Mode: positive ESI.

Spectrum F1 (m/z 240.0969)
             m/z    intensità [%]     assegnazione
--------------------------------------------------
         51.0298                2
         52.0665                2
         77.9670                2
        106.9491                2
        114.0660               32 C4H8N3O+ (C6H6O3 lost)
        126.0660              100 C5H8N3O+ (C5H6O3 lost)
        127.0385                8 C6H7O3+ (C4H7N3O lost)
        130.0853                2
        145.0296                3
        190.9217                4
        240.0967               12 C10H14N3O4+ precursor
Which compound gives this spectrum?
Ion formula C10H14N3O4+; adduct and structure open. Confidence 0.99. Elutes at 213 s.
Chance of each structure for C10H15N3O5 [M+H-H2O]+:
  0.13 5-Methylcytidine, Cc1cn(C2OC(CO)C(O)C2O)c(=O)nc1N
  0.87 not listed

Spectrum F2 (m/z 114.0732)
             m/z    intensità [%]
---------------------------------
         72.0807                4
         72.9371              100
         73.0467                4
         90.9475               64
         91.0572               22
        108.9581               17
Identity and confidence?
Not annotated. Elutes at 335 s.

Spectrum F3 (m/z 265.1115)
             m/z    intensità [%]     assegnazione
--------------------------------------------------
         81.0446               11 C4H5N2+ (C8H12N2OS lost)
         81.0936                5
        100.9451                5
        122.0712              100 C6H8N3+ (C6H9NOS lost)
        144.0475               45 C6H10NOS+ (C6H7N3 lost)
        156.0006                6
        198.0484                8
        240.0951               15
        242.1107                8
        265.1116               35 C12H17N4OS+ precursor
What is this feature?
Ion formula C12H17N4OS+; adduct and structure open. Confidence 1.00. Elutes at 206 s.

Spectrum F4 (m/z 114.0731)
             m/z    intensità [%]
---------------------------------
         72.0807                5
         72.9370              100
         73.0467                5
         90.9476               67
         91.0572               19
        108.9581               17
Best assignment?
Unassigned. Elutes at 214 s.

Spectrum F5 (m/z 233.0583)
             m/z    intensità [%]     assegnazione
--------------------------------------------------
         86.0963              100 C5H12N+ (C3HNO4S lost)
         90.0371                8 C3H8NS+ (C5H5NO4 lost)
         92.0163                7 C2H6NOS+ (C6H7NO3 lost)
         96.0443                6 C5H6NO+ (C3H7NO3S lost)
        112.0214               10 C5H6NS+ (C3H7NO4 lost)
        114.0549               34 C5H8NO2+ (C3H5NO2S lost)
        120.0654                6 C4H10NO3+ (C4H3NOS lost)
        125.0711                3
        130.0318               10 C5H8NOS+ (C3H5NO3 lost)
        141.0472                4
        143.0639                5 C6H11N2S+ (C2H2O4 lost)
        146.0265                4
        151.9865                3
        156.0107                6 C6H6NO2S+ (C2H7NO2 lost)
        157.0978                3
        158.0808               11 C7H12NO3+ (CHNOS lost)
        169.0602               10 C7H9N2O3+ (CH4OS lost)
        170.0807                8 C8H12NO3+ (HNOS lost)
        174.0222                2
        174.0909               13
        187.0531               57 C7H11N2O2S+ (CH2O2 lost)
        188.0923                4
        205.0634               24 C7H13N2O3S+ (CO lost)
        215.1388                7
        233.0583               22 C8H13N2O4S+ precursor
Annotation?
Best ion formula, uncertain: C8H13N2O4S+. Confidence 0.76. Elutes at 383 s.

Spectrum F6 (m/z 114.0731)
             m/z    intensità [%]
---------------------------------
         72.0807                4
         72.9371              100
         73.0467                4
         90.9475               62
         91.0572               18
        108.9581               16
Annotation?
Not annotated. Elutes at 202 s.

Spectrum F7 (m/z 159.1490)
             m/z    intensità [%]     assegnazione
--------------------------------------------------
         55.9347               15
         71.0489                4 C4H7O+ (C4H12N2 lost)
         72.0807               34 C4H10N+ (C4H9NO lost)
         72.9371                3
         88.9683                3
         90.9475                3
        100.0755                8 C5H10NO+ (C3H9N lost)
        125.9608                3
        128.9506               16
        131.1177               10 C6H15N2O+ (C2H4 lost)
        135.9452                9
        142.1225              100 C8H16NO+ (NH3 lost)
        146.9612               13
        153.9559                8
        159.1490               29 C8H19N2O+ precursor
What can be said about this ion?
Likely formula C8H18N2O ([M+H]+, ion C8H19N2O+). Confidence 0.98. Elutes at 386 s.
Chance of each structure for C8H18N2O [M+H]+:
  0.30 putrescine-C4:0, CCCC(=O)NCCCCN
  0.70 not listed

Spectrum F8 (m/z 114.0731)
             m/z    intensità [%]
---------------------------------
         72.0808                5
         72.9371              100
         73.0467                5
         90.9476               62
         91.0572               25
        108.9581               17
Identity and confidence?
Not annotated. Elutes at 278 s.

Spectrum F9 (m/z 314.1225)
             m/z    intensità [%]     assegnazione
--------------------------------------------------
         54.0663                3
         59.0609                3
         66.0186                3
         74.0776                3
        107.0489                5         C7H7O+
        110.0699                4
        114.0548                9       C5H8NO2+
        131.0581                4
        136.0755               11 C8H10NO+ (C6H10O6 lost)
        148.0753                7 C9H10NO+ (C5H10O6 lost)
        154.0492               10 C7H8NO3+ (C7H12O4 lost)
        165.0545               16 C9H9O3+ (C5H11NO4 lost)
        182.0808                8 C9H12NO3+ (C5H8O4 lost)
        250.1068               58 C13H16NO4+ (CH2O2 + H2O lost)
        263.8875                5
        268.1174               15 C13H18NO5+ (CH2O2 lost)
        278.0745                6
        278.1020               78 C14H16NO5+ (2 H2O lost)
        296.1123              100 C14H18NO6+ (H2O lost)
        314.1241                6 C14H20NO7+ precursor
Annotation?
Likely formula C14H19NO7 ([M+H]+, ion C14H20NO7+). Confidence 0.99. Elutes at 349 s.
Chance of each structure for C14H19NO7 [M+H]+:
  0.10 O=C(O)C(Cc1ccc(O)cc1)NCC1(O)OCC(O)C1O (in silico)
  0.07 O=C(O)C(Cc1ccc(O)cc1)NCC(=O)C(O)C(O)CO (in silico)
  0.83 not listed

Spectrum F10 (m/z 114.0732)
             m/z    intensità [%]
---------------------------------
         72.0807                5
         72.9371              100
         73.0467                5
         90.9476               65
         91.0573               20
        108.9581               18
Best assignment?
Not annotated. Elutes at 239 s.

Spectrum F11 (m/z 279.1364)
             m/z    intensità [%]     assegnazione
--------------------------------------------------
         74.0235                5       C2H4NO2+
         75.0262                4         C3H7S+
         86.0962               35 C5H12N+ (C6H11NO4S lost)
        130.0497                6 C5H8NO3+ (C6H15NOS lost)
        149.0248                3
        166.0530              100 C5H12NO3S+ (C6H11NO lost)
        180.1017                3
        215.1387               23 C10H19N2O3+ (CH4OS lost)
        279.1365               43 C11H23N2O4S+ precursor
What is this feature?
Likely formula C11H22N2O4S ([M+H]+, ion C11H23N2O4S+). Class: Carboxylic acids and derivatives. Confidence 0.97. Elutes at 383 s.
Chance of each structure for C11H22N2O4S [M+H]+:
  0.39 Ile-Met(O), CCC(C)C(N)C(=O)NC(CC[S+](C)[O-])C(=O)O
  0.18 CC(C)CC(N)C(=O)NC(CCS(C)=O)C(=O)O
  0.43 not listed

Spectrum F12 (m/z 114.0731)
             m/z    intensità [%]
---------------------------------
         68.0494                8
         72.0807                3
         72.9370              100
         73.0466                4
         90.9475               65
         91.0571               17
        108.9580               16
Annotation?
Unassigned. Elutes at 189 s.

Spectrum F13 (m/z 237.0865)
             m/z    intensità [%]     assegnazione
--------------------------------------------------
         65.0405                1
         84.0444                1 C4H6NO+ (C7H7NO3 lost)
        108.0442               11 C6H6NO+ (C5H7NO3 lost)
        126.0549                2 C6H8NO2+ (C5H5NO2 lost)
        130.0495                6 C5H8NO3+ (C6H5NO lost)
        146.0599               15 C9H8NO+ (C2H5NO3 lost)
        166.9326                1
        180.9185                1
        191.0811                8 C10H11N2O2+ (CH2O2 lost)
        194.9435                1
        213.9218                3
        219.2095                1
        223.8878                1
        237.0864              100 C11H13N2O4+ precursor
Best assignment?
Ion formula C11H13N2O4+; adduct and structure open. Confidence 0.99. Elutes at 300 s.

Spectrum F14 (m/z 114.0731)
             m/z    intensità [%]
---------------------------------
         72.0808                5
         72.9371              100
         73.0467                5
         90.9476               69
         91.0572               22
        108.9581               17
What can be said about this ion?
Not annotated. Elutes at 348 s.

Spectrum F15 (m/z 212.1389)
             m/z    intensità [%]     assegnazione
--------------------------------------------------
         70.0652                4
        136.0758                4 C8H10NO+ (C2H8N2O lost)
        167.1174                8 C9H15N2O+ (CH3NO lost)
        194.0416                2
        194.0801                4
        195.1125              100 C10H15N2O2+ (NH3 lost)
        195.1393                2
        212.1399               39 C10H18N3O2+ precursor
Which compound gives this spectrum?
Ion formula C10H18N3O2+; adduct and structure open. Confidence 0.98. Elutes at 225 s.

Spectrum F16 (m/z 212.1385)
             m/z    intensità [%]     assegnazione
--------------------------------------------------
         87.0439                4
        126.0549                4
        167.1177                3
        195.1125              100 C10H15N2O2+ (NH3 lost)
        212.1392               24 C10H18N3O2+ precursor
What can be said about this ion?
Ion formula C10H18N3O2+; adduct and structure open. Confidence 0.98. Elutes at 273 s.

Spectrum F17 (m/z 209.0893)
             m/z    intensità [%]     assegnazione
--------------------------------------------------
         55.0544                5 C4H7+ (C4H7N2NaO3 lost)
         59.0492                2 C3H7O+ (C5H7N2NaO2 lost)
         64.9366                1
         83.0490                2 C5H7O+ (C3H7N2NaO2 lost)
        100.0981                2
        101.0596               23 C5H9O2+ (C3H5N2NaO lost)
        101.8996                2
        109.0759               16 C6H9N2+ (C2H5NaO3 lost)
        150.0547                2 C8H8NO2+ (H6NNaO lost)
        203.9372                3
        209.0892              100 C8H14N2NaO3+ precursor
What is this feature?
Ion formula C8H14N2NaO3+; adduct and structure open. Another ion of the same compound would help confirm this. Confidence 0.90. Elutes at 338 s.

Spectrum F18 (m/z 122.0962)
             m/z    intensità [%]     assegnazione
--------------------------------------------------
         54.0339                1 C3H4N+ (C5H8 lost)
         62.9294                2
         78.0337                5 C5H4N+ (C3H8 lost)
         79.0541                1 C6H7+ (C2H5N lost)
         81.0445                1
         94.0288                3
         96.0441                1
         97.0076                2
         99.0033                1
        105.0334                2
        107.0726                6        C7H9N+•
        122.0962              100 C8H12N+ precursor
Which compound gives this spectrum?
Likely formula C8H11N ([M+H]+, ion C8H12N+). Confidence 0.98. Elutes at 381 s.
Chance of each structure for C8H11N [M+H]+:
  0.12 3,5-Xylidine, Cc1cc(C)cc(N)c1
  0.08 2,6-Xylidine, Cc1cccc(C)c1N
  0.08 N,N-Dimethylaniline, CN(C)c1ccccc1
  0.05 2,5-Xylidine, Cc1ccc(C)c(N)c1
  0.04 3,4-Dimethylaniline, Cc1ccc(N)cc1C
  0.63 not listed

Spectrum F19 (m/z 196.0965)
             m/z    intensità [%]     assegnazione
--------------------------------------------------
         96.0442                7
        119.0486                4 C8H7O+ (C2H7NO2 lost)
        123.0438                9 C7H7O2+ (C3H7NO lost)
        147.0438                7 C9H7O2+ (CH7NO lost)
        150.0911               47 C9H12NO+ (CH2O2 lost)
        165.0543               30 C9H9O3+ (CH5N lost)
        178.0718                2
        178.0859                1
        196.0963              100 C10H14NO3+ precursor
What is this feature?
Level 2: N-Methyltyrosine | C10H13NO3 | [M+H]+ | O=C(O)C(Cc1ccc(O)cc1)NC. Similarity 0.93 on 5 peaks. Elutes at 292 s.

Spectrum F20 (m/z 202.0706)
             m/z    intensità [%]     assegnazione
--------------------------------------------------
         60.0446                5 C2H6NO+ (C6H6O4 lost)
         70.0650               11 C4H8N+ (C4H4O5 lost)
         84.0441                6 C4H6NO+ (C4H6O4 lost)
         86.0595                5 C4H8NO+ (C4H4O4 lost)
        114.0548                8 C5H8NO2+ (C3H4O3 lost)
        142.0496               67 C6H8NO3+ (C2H4O2 lost)
        142.0858                7
        152.0070                5
        156.0648                7 C7H10NO3+ (CH2O2 lost)
        156.1384               11
        166.0865                5
        174.0907                6
        184.0603              100 C8H10NO4+ (H2O lost)
        184.0958               13
        184.1325                5
        202.0694                9 C8H12NO5+ precursor
Which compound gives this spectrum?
Likely formula C8H11NO5 ([M+H]+, ion C8H12NO5+). Confidence 0.74. Elutes at 390 s.

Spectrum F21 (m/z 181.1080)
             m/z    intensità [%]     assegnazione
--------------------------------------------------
         55.8978                1
         70.0648                1 C4H8N+ (C4H5N3O lost)
         81.0445                1 C4H5N2+ (C4H8N2O lost)
        124.0503                2 C5H6N3O+ (C3H7N lost)
        138.9855                1
        164.0813                2 C8H10N3O+ (NH3 lost)
        181.1081              100 C8H13N4O+ precursor
What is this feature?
Likely formula C8H12N4O ([M+H]+, ion C8H13N4O+). Confidence 0.95. Elutes at 269 s.

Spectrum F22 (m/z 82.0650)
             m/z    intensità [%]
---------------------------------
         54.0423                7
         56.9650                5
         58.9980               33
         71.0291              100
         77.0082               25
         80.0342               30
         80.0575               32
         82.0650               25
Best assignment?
No confident match or formula. Elutes at 222 s.

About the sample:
Species: Homo sapiens
Sample: material: stool; extract: lyophilized; treatment: omnivore diet; method: LC-MS/MS positive, data-dependent MS2 setting IE2
Project: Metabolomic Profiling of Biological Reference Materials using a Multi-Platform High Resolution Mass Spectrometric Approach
